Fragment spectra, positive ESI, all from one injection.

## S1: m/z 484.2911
over 50%	101.060 [C5H9O2+]
20 to 50%	413.233 [C25H33O5+ (H9NO3 lost)]	431.244 [C25H35O6+ (2 H2O + NH3 lost)]
5 to 20%	385.239 [C24H33O4+ (CH9NO4 lost)]	395.222 [C25H31O4+ (H11NO4 lost)]	449.255	467.266
up to 5%	95.086	107.086	109.065	123.080	135.081 [C9H11O+]	312.261	371.224
ID: C25H42NO8+; most likely C25H38O8 as [M+NH4]+. No structure assigned. Retention time: 8.7 min.

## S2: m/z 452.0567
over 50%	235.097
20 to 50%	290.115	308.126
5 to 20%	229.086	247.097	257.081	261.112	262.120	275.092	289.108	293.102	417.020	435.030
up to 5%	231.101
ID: No annotation. Retention time: 8.7 min.

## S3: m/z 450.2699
over 50%	213.112 [C11H17O4+]	415.235
20 to 50%	83.086 [C6H11+]	111.080 [C7H11O+]	125.096 [C8H13O+]	175.097 [C8H15O4+]	203.128 [C10H19O4+]	231.122 [C11H19O5+]	259.154 [C13H23O5+]	401.197
5 to 20%	97.101 [C7H13+]	107.086 [C8H11+]	153.091 [C9H13O2+]	157.086 [C8H13O3+]
ID: C21H40NO9+; most likely C21H36O9 as [M+NH4]+. No structure assigned. Retention time: 8.8 min.

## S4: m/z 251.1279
over 50%	205.123 [C13H17O2+ (CH2O2 lost)]	233.118 [C14H17O3+ (H2O lost)]
20 to 50%	137.096 [C9H13O+]	163.076 [C10H11O2+ (C4H8O2 lost)]
5 to 20%	87.044	109.101	115.039	191.107 [C12H15O2+ (C2H4O2 lost)]	233.151	251.128 [C14H19O4+ (precursor)]
up to 5%	107.086 [C8H11+]	149.096 [C10H13O+]	177.091 [C11H13O2+ (C3H6O2 lost)]	219.102
ID: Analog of Terrecyclic Acid (C=C1C(=O)CC2C3CCC(C(=O)O)C12CC3(C)C); mass difference +1.9793, +O -CH2. That gives C14H18O4 ([M+H]+). The scaffold is a hypothesis. Retention time: 8.8 min.

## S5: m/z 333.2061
over 50%	107.086 [C8H11+]	121.101 [C9H13+]	297.184 [C20H25O2+ (2 H2O lost)]	315.195 [C20H27O3+ (H2O lost)]	333.207 [C20H29O4+ (precursor)]
20 to 50%	133.101 [C10H13+]	137.096 [C9H13O+]	145.101 [C11H13+]	149.096 [C10H13O+]	159.081 [C11H11O+]	171.117 [C13H15+]	213.128 [C15H17O+]	215.143 [C15H19O+]	273.185 [C18H25O2+ (C2H4O2 lost)]
ID: Composition C20H29O4+; not identified further. Retention time: 8.9 min.

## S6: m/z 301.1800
over 50%	283.169 [C19H23O2+ (H2O lost)]	301.180 [C19H25O3+ (precursor)]
20 to 50%	283.133
5 to 20%	93.070 [C7H9+]	95.086 [C7H11+]	107.086 [C8H11+]	121.101 [C9H13+]	195.117 [C15H15+]	199.112 [C14H15O+]	213.127 [C15H17O+ (C4H8O2 lost)]	237.131	237.165 [C18H21+ (CH2O2 + H2O lost)]	241.122 [C16H17O2+ (C3H8O lost)]	255.176
ID: Composition C19H25O3+; not identified further. Retention time: 9.0 min.

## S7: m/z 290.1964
over 50%	191.107 [C12H15O2+ (C2H13NO3 lost)]	227.128 [C12H19O4+ (C2H9NO lost)]	241.144 [C13H21O4+ (CH7NO lost)]
20 to 50%	163.112 [C11H15O+]	181.122 [C11H17O2+]	209.117 [C12H17O3+ (C2H11NO2 lost)]
5 to 20%	95.086 [C7H11+]	109.101 [C8H13+]	111.044 [C6H7O2+]	121.101 [C9H13+]	135.117 [C10H15+]	153.128 [C10H17O+]	155.107 [C9H15O2+]	177.164 [C13H21+]
ID: C14H28NO5+; most likely C14H24O5 as [M+NH4]+. No structure assigned. Retention time: 9.1 min.

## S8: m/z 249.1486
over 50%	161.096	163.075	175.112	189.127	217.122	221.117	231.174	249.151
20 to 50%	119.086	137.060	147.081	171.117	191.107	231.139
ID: Unassigned. Retention time: 9.1 min.

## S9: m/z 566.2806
over 50%	155.071 [C8H11O3+]
20 to 50%	87.044 [C4H7O2+]	173.081 [C8H13O4+]	259.117 [C12H19O6+]
5 to 20%	95.049 [C6H7O+]	101.060 [C5H9O2+]	107.086 [C8H11+]	119.071 [C5H11O3+]	119.085 [C9H11+]	205.107 [C9H17O5+]	241.106 [C12H17O5+]	291.144 [C13H23O7+]	345.157	377.181 [C17H29O9+]
ID: C25H44NO13+; most likely C25H40O13 as [M+NH4]+. No structure assigned. Likely class: Carboxylic acids and derivatives. Retention time: 9.2 min.

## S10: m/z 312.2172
over 50%	149.024 [C8H5O3+]	203.143 [C14H19O+]	210.120	220.141	221.118	238.116	249.185 [C16H25O2+ (CH5NO2 lost)]	277.180 [C17H25O3+ (H2O + NH3 lost)]	295.190 [C17H27O4+ (NH3 lost)]
20 to 50%	119.086 [C9H11+]	161.097 [C11H13O+]	245.013	281.034	295.154
ID: C17H30NO4+; most likely C17H26O4 as [M+NH4]+. No structure assigned. Retention time: 9.2 min.

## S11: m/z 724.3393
over 50%	155.070 [C8H11O3+]
20 to 50%	87.044 [C4H7O2+]	259.118 [C12H19O6+]
5 to 20%	173.081 [C8H13O4+]	241.107 [C12H17O5+]	345.155 [C16H25O8+]	431.192 [C20H31O10+]
up to 5%	81.070	95.049	95.086	109.065	191.091	277.128 [C12H21O7+]	363.166
ID: C32H54NO17+; most likely C32H50O17 as [M+NH4]+. No structure assigned. Likely class: Carboxylic acids and derivatives. Retention time: 9.2 min.
Possible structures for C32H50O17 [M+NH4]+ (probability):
- CC(O)CC(=O)OC(C)CC(=O)OC(C)CC(=O)OC(C)CC(=O)OC(C)CC(=O)OC(C)CC(=O)OC(C)CC(=O)OC(C)CC(=O)O (in silico) (24%)
- none of these (76%)

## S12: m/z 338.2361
over 50%	124.006 [C2H6NO3S+]	320.226 [C16H34NO3S+ (H2O lost)]
20 to 50%	303.195	321.206	338.236 [C16H36NO4S+ (precursor)]
5 to 20%	81.070 [C6H9+]	95.086 [C7H11+]	109.101 [C8H13+]	221.118	238.253 [C16H32N+ (H4O4S lost)]	275.198	285.185	303.159	321.170
ID: C16H36NO4S+; most likely C16H35NO4S as [M+H]+. No structure assigned. Likely class: Organic sulfonic acids and derivatives. Retention time: 9.3 min.
Possible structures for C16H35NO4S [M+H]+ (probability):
- CCCCCCCCCCCCCC(O)C(N)CS(=O)(=O)O (in silico) (12%)
- none of these (88%)

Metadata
Source given for the study: Ocean Environmental Samples
Instrument: Q Exactive
Method: Q Exactive LC-MS
Study: 220420 PlumesBlooms EnvMetabOrbi
Repository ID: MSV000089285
